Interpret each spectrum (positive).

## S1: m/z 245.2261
57.0703 10 C4H9+
67.0545 14 C5H7+
79.0543 7 C6H7+
81.0701 18 C6H9+
91.0542 12 C7H7+
93.0699 13 C7H9+
95.0855 21 C7H11+
105.0700 15 C8H9+
107.0855 13 C8H11+
109.1011 12 C8H13+
119.0854 21 C9H11+
121.1012 21
123.1170 7 C9H15+
133.1011 27 C10H13+
135.1168 14 C10H15+
147.1169 26 C11H15+ loss of C7H14
149.1325 11 C11H17+ loss of C7H12
161.1326 26 C12H17+ loss of C6H12
163.1482 15 C12H19+ loss of C6H10
175.1482 19 C13H19+ loss of C5H10
189.1639 12 C14H21+ loss of C4H8
245.2262 100 C18H29+ precursor
Annotation?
The ion is best explained as C18H29+. Observed at 5.0 min.

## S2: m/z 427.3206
57.0703 18 C4H9+
67.0546 12 C5H7+
69.0702 85 C5H9+
81.0700 23 C6H9+
83.0857 35 C6H11+
93.0699 14 C7H9+
95.0855 24 C7H11+
97.1012 13 C7H13+
107.0855 18 C8H11+
109.1012 20 C8H13+
119.0856 12 C9H11+
121.1012 13
133.1012 12 C10H13+
135.1167 13 C10H15+
173.0961 85 C12H13O+
175.1118 40 C12H15O+
187.1117 100 C13H15O+
191.1066 97 C12H15O2+
267.1740 47 C19H23O+
391.2978 15 C28H39O+ loss of 2 H2O
409.3101 86 C28H41O2+ loss of H2O
410.3140 13
Annotation?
Composition C28H43O3+; not identified further. (p = 1.00). Observed at 5.0 min.

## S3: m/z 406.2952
94.0651 2 C6H8N+
95.0856 2 C7H11+
152.0705 2 C8H10NO2+
162.1277 4 C11H16N+
176.1435 3 C12H18N+
194.1174 2 C11H16NO2+
208.1333 7 C12H18NO2+
222.1490 3 C13H20NO2+
234.1488 2 C14H20NO2+
248.1643 3 C15H22NO2+
262.1797 1 C16H24NO2+
278.2109 3 C17H28NO2+
280.1540 2 C15H22NO4+
290.2109 5 C18H28NO2+
292.2264 2 C18H30NO2+
304.2264 4 C19H30NO2+
318.2060 2 C19H28NO3+ loss of C5H12O
336.2167 10 C19H30NO4+ loss of C5H10
360.2899 19 C23H38NO2+ loss of CH2O2
361.2934 2
388.2844 7 C24H38NO3+ loss of H2O
406.2955 100 C24H40NO4+ precursor
Identity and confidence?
Composition C24H40NO4+; not identified further. (p = 0.99). Observed at 5.1 min.

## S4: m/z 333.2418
57.0704 27 C4H9+
69.0702 100 C5H9+
71.0858 15 C5H11+
81.0701 20 C6H9+
83.0857 36 C6H11+
91.0542 25 C7H7+
93.0699 33 C7H9+
95.0855 29 C7H11+
107.0856 27 C8H11+
109.1011 13 C8H13+
121.1014 23
123.1168 12 C9H15+
125.1325 19 C9H17+
135.1167 17 C10H15+
145.1012 14 C11H13+
149.1326 85 C11H17+
163.1480 15 C12H19+
173.0961 12 C12H13O+
191.1066 31 C12H15O2+
219.2112 19 C16H27+
245.1535 16 C16H21O2+ loss of C5H12O
315.2316 59 C21H31O2+ loss of H2O
What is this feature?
C21H33O3+; most likely C21H32O3 as [M+H]+. No structure assigned. Class: Prenol lipids. (p = 0.82). Observed at 5.1 min.
Chance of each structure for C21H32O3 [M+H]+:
- Demethylincisterol A3, CC(C)C(C)C=CC(C)C1CCC2C3=CC(=O)OC3(O)CCC21C, p=0.33
- Camphosterol A, CC(C=CC(C)C1CCC2C3=CC(=O)OC3CCC21C)C(C)CO, p=0.12
- Fusariumin C, CCC(C)C(C)C=CC(C)C1CCC2=C(C(=O)O)C(=O)CCC21C, p=0.05
- Fusosteride A, CC(C)C(C)C=CC(C)C1CCC2=C(CC(=O)O)C(=O)CCC21C, p=0.05
- other, p=0.45

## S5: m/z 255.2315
55.0547 40 C4H7+
57.0704 100 C4H9+
67.0546 28 C5H7+
69.0702 93 C5H9+
71.0858 65 C5H11+
81.0701 63 C6H9+
83.0857 98 C6H11+
85.1013 44 C6H13+
93.0699 40 C7H9+
95.0856 58 C7H11+
97.0649 39 C6H9O+
97.1012 70 C7H13+
107.0857 35 C8H11+
109.1012 38 C8H13+
121.1012 53
125.0960 28 C8H13O+
135.1168 68 C10H15+
139.1117 29 C9H15O+
149.1326 57
163.1482 43
219.2110 73 C16H27+ loss of 2 H2O
237.2213 32 C16H29O+ loss of H2O
What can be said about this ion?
Composition C16H31O2+; not identified further. Class: Fatty Acyls. (p = 1.00). Observed at 5.3 min.

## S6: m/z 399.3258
55.0547 5 C4H7+
57.0704 13 C4H9+
67.0545 7 C5H7+
69.0702 8 C5H9+
71.0858 13 C5H11+
81.0700 11 C6H9+
83.0858 8 C6H11+
93.0701 6 C7H9+
95.0856 14 C7H11+
97.1014 6 C7H13+
105.0699 8 C8H9+
107.0853 7 C8H11+
109.1012 8 C8H13+
122.0963 7
133.1014 6 C10H13+
157.0762 11
259.1690 9 C17H23O2+
273.2209 8 C19H29O+
287.2002 100 C19H27O2+
288.2037 8
381.3174 8 C27H41O+ loss of H2O
399.3283 26 C27H43O2+ precursor
What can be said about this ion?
Composition C27H43O2+; not identified further. Class: Steroids and steroid derivatives. (p = 1.00). Observed at 5.3 min.

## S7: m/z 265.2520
55.0547 22 C4H7+
57.0704 22 C4H9+
67.0546 25 C5H7+
69.0702 53 C5H9+
71.0858 16 C5H11+
79.0545 10 C6H7+
81.0701 49 C6H9+
83.0857 52 C6H11+
93.0700 18 C7H9+
95.0856 62 C7H11+
97.1013 45 C7H13+
99.0806 10 C6H11O+
107.0857 16 C8H11+
109.1012 34 C8H13+
111.1169 24 C8H15+
121.1012 31
123.1169 18 C9H15+
135.1169 35 C10H15+
149.1327 22 C11H17+
163.1482 10 C12H19+
247.2419 40 C18H31+ loss of H2O
265.2523 100 C18H33O+ precursor
Identity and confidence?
Composition C18H33O+; not identified further. Class: Fatty Acyls. (p = 1.00). Observed at 5.4 min.

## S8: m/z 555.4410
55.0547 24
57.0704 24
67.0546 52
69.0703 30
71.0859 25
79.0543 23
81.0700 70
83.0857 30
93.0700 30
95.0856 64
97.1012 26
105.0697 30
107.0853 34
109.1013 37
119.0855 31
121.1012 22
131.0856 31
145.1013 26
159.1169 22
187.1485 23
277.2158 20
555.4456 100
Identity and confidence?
Not annotated. Observed at 5.4 min.

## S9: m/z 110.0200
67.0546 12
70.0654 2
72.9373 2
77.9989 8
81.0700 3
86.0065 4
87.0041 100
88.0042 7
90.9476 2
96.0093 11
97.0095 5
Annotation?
No annotation. Observed at 5.4 min.

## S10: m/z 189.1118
55.0547 25 C4H7+
67.0545 12 C5H7+
69.0339 9 C4H5O+
69.0703 5 C5H9+
73.0287 4
79.0544 5 C6H7+
81.0700 8 C6H9+
83.0494 6 C5H7O+
83.0856 33 C6H11+
93.0701 4 C7H9+ loss of C2H8O4
97.1012 100 C7H13+ loss of C2H4O4
107.0607 7
107.0854 20 C8H11+ loss of CH6O4
125.0710 6
125.0961 97 C8H13O+ loss of CH2O2 + H2O
135.0805 7 C9H11O+ loss of 3 H2O
143.1065 5 C8H15O2+ loss of CH2O2
147.0653 7
148.0869 5
153.0911 6 C9H13O2+ loss of 2 H2O
171.1019 6 C9H15O3+ loss of H2O
189.1131 68 C9H17O4+ precursor
Best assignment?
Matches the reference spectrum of Azelaic acid. Formula C9H16O4, ion [M+H]+, structure O=C(O)CCCCCCCC(=O)O. (Lipids and lipid-like molecules / Fatty Acyls). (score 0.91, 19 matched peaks). Observed at 5.4 min.

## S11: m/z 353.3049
55.0547 11 C4H7+
57.0703 12 C4H9+
67.0546 51 C5H7+
69.0702 24 C5H9+
71.0858 8 C5H11+
81.0700 96 C6H9+
83.0856 23 C6H11+
93.0699 9 C7H9+
95.0855 100 C7H11+
97.1012 20 C7H13+
107.0855 9 C8H11+
109.1012 60 C8H13+
111.1169 7 C8H15+
121.1012 11
123.1168 35 C9H15+
133.1013 6 C10H13+
135.1168 8 C10H15+
137.1325 18 C10H17+
149.1324 7 C11H17+
151.1480 6 C11H19+
317.2838 8 C22H37O+ loss of 2 H2O
335.2943 47 C22H39O2+ loss of H2O
Best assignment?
Level 3: related to FA 18:2;O, with +C4H8 (+56.0626 Da). Formula C22H40O3, [M+H]+. Probably C4H8 more (longer chain); the site is not known. The link is tentative. Observed at 5.5 min.

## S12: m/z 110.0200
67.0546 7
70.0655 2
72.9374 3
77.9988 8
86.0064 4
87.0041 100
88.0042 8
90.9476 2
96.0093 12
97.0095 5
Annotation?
Unassigned. Observed at 5.6 min.

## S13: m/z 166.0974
59.0608 4
69.0339 9 C4H5O+ loss of C4H7N3
83.0496 3
83.0605 11 C4H7N2+ loss of C4H5NO
84.0445 7 C4H6NO+ loss of C4H6N2
85.0284 4
107.0605 5 C6H7N2+ loss of C2H5NO
120.0808 7
123.0917 3
124.0870 100 C6H10N3+ loss of C2H2O
125.0711 11 C6H9N2O+ loss of C2H3N
125.0822 12
142.9669 2
148.0869 12 C8H10N3+ loss of H2O
149.0712 4 C8H9N2O+ loss of NH3
149.0821 3
166.0976 47 C8H12N3O+ precursor
What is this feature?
C8H12N3O+; most likely C8H11N3O as [M+H]+. No structure assigned. (p = 0.87). Observed at 5.6 min.
Chance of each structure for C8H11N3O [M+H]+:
- N-(2,5-dimethylpyrimidin-4-yl)acetamide, CC(=O)Nc1nc(C)ncc1C (in silico), p=0.09
- CC(=O)Nc1cnc(C)nc1C (in silico), p=0.04
- CC(=O)Nc1nc(C)cnc1C (in silico), p=0.04
- other, p=0.83

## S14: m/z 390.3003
57.0704 2 C4H9+
69.0701 1
71.0858 3 C5H11+
81.0700 2 C6H9+
95.0854 2 C7H11+
109.1012 1
149.0234 14 C8H5O3+
167.0340 1
218.1900 2 C15H24N+
274.2173 1
326.2853 1
328.2978 1
344.2952 2 C23H38NO+ loss of CH2O2
354.2796 2 C24H36NO+ loss of 2 H2O
372.2898 32 C24H38NO2+ loss of H2O
373.2899 3
390.3004 100 C24H40NO3+ precursor
Best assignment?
Composition C24H40NO3+; not identified further. (p = 0.99). Observed at 5.6 min.

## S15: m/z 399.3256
69.0702 17 C5H9+
81.0700 21 C6H9+
83.0856 4 C6H11+
93.0699 7 C7H9+
95.0855 14 C7H11+
107.0855 10 C8H11+
109.1012 14 C8H13+
119.0855 4 C9H11+
121.1012 8
123.1167 6 C9H15+
133.1010 6 C10H13+
135.1168 7 C10H15+
145.1012 4 C11H13+
147.1168 6 C11H15+
149.1325 8 C11H17+
157.1013 6 C12H13+
159.1169 8 C12H15+
161.1324 5 C12H17+
175.1117 11 C12H15O+
363.3045 4 C27H39+ loss of 2 H2O
381.3150 11 C27H41O+ loss of H2O
399.3259 100 C27H43O2+ precursor
Annotation?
Composition C27H43O2+; not identified further. (p = 0.98). Observed at 5.7 min.

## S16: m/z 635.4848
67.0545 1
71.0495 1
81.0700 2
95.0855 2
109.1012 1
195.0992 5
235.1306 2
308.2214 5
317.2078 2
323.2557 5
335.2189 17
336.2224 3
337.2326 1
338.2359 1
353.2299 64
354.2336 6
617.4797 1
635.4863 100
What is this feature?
Unassigned. Observed at 5.7 min.

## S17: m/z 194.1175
58.0656 18 C3H8N+
59.0496 1
67.0545 2 C5H7+
79.0543 1
81.0702 4 C6H9+
89.0597 6
91.0541 2 C7H7+
93.0698 3 C7H9+
95.0489 1
107.0492 2
133.0857 1
135.0441 50 C8H7O2+ loss of C3H9N
135.0912 4
135.1165 4 C10H15+ loss of CHNO2
136.0868 1
152.0816 3
152.1180 3
177.1018 1
194.1172 100 C11H16NO2+ precursor
What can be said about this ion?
Composition C11H16NO2+; not identified further. (p = 1.00). Observed at 5.7 min.
Chance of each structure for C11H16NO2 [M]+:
- (4-carboxyphenyl)methyl-trimethylazanium, C[N+](C)(C)Cc1ccc(C(=O)O)cc1, p=0.15
- other, p=0.85

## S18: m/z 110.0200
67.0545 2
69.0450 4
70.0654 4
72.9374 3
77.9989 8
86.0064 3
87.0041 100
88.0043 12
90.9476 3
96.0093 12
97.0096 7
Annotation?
Not annotated. Observed at 5.8 min.

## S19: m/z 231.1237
66.0341 1
82.0652 4 C5H8N+
83.0605 5 C4H7N2+
84.0446 1
86.0963 2
107.0605 12 C6H7N2+
124.0868 1 C6H10N3+
125.0709 2 C6H9N2O+
143.1434 1
147.0919 1 C9H11N2+ loss of C3H4N2O
148.0867 22 C8H10N3+ loss of C4H5NO
149.0714 13 C8H9N2O+ loss of C4H6N2
150.0664 13 C7H8N3O+ loss of C5H7N
159.0944 1
172.0867 1 C10H10N3+ loss of C2H5NO
184.8896 1
189.1142 14 C10H13N4+ loss of C2H2O
190.0972 11 C10H12N3O+ loss of C2H3N
214.0982 1 C12H12N3O+ loss of NH3
231.1237 100 C12H15N4O+ precursor
Which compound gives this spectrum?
Composition C12H15N4O+; not identified further. (p = 1.00). Observed at 5.8 min.

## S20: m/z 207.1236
73.0650 6 C4H9O+
83.0605 19 C4H7N2+
84.0445 3
115.9639 10
124.0869 26 C6H10N3+ loss of C4H5NO
125.0706 3
148.0869 28 C8H10N3+ loss of C2H5NO
149.0598 2
149.0709 17 C8H9N2O+ loss of C2H6N2
164.1182 2
165.1137 100 C8H13N4+ loss of C2H2O
166.0975 36 C8H12N3O+ loss of C2H3N
190.0983 12 C10H12N3O+ loss of NH3
207.1252 32 C10H15N4O+ precursor
What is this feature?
Composition C10H15N4O+; not identified further. (p = 1.00). Observed at 5.9 min.

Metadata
Source given for the study: environmental samples
MS platform: Q Exactive
Preparation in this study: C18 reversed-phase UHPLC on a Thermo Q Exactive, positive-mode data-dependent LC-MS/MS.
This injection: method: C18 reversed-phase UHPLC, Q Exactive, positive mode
Data set: EMP 500 Metabolomics
